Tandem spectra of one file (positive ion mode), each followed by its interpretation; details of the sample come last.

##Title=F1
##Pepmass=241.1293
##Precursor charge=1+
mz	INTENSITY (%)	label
109.0761	100	C6H9N2+ loss of C4H8N2O3
170.0927	79	C7H12N3O2+ (piece *NC(Cc1cncn1C)C(=O)O)
126.1017	56	C6H12N3+ loss of C4H5NO3
153.0647	52
96.0687	33
241.1292	22	C10H17N4O3+ precursor
124.0882	15
95.0608	15	C5H7N2+ (piece *Cc1cncn1C)
110.0779	13
135.0552	13	C7H7N2O+ loss of C3H10N2O2
97.0755	13	C5H9N2+ (piece *Cc1cncn1C)
150.1027	11	C8H12N3+ loss of C2H5NO3
168.1133	11	C8H14N3O+ loss of C2H3NO2
180.1144	8
224.1041	8	C10H14N3O3+ loss of NH3
212.1045	6
197.1381	5
125.0719	5	C6H9N2O+ loss of C4H8N2O2
107.0593	4
126.0796	4
171.0962	4
154.0683	4
138.0867	3
151.1044	3
Assignment: C10H16N4O3, seen as [M+H]+. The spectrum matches Anserine, Cn1cncc1CC(NC(=O)CCN)C(=O)O (MSI level 2). No standard was run, so an isomer is possible. (Peptidomimetics). RT = 0.3 min

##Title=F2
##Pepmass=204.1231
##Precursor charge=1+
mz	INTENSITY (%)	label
85.0283	100	C4H5O2+ loss of C5H13NO2
132.0758	22
144.1016	16	C7H14NO2+ loss of C2H4O2
132.1025	11	C6H14NO2+ loss of C3H4O2
204.1218	10	C9H18NO4+ precursor
129.0764	7
76.0754	5	C3H10NO+ loss of C6H8O3
145.0487	5	C6H9O4+ loss of C3H9N
86.0303	4
84.0815	4
Assignment: The ion is C9H18NO4+. Estimated probability 1.00. RT = 0.3 min.
Possible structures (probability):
Acetylcarnitine, CC(=O)OC(CC(=O)O)C[N+](C)(C)C as [M]+: 0.26
4-acetyloxy-4-oxo-1-(trimethylazaniumyl)butan-2-olate, CC(=O)OC(=O)CC([O-])C[N+](C)(C)C as [M+H]+: 0.03
not listed: 0.71

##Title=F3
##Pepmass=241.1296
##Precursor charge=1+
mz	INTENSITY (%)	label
109.0761	100	C6H9N2+ loss of C4H8N2O3
170.0927	57	C7H12N3O2+ (piece *NC(Cc1cncn1C)C(=O)O)
126.1027	43	C6H12N3+ loss of C4H5NO3
153.0659	39	C7H9N2O2+ (piece *C(Cc1cncn1C)C(=O)O)
96.0681	36
241.1302	21	C10H17N4O3+ precursor
124.0863	18	C6H10N3+ loss of C4H7NO3
95.0615	13
97.0759	10	C5H9N2+ (piece *Cc1cncn1C)
135.0558	9	C7H7N2O+ loss of C3H10N2O2
150.1010	9
180.1127	8	C9H14N3O+ loss of CH3NO2
125.0714	8	C6H9N2O+ loss of C4H8N2O2
168.1117	7
224.0999	6
110.0776	5
111.0549	5	C5H7N2O+ loss of C5H10N2O2
197.1403	4	C9H17N4O+ loss of CO2
127.1055	4
83.0603	3	C4H7N2+ (piece *c1cncn1C)
179.1282	3
171.0944	3
154.0709	3
212.1059	3
137.0455	2
152.0814	2
Assignment: Neutral formula C10H16N4O3 ([M+H]+); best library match Anserine, SMILES Cn1cncc1CC(NC(=O)CCN)C(=O)O. Belongs to Organic acids and derivatives > Peptidomimetics. RT = 0.3 min

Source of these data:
Source given for the study: food metagenome
Acquired on: maXis
Study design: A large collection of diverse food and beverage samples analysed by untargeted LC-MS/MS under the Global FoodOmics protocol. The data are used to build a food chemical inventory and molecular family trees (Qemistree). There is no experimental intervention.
This injection: material: cod
Data set: GFOP - subsets - Qemistree
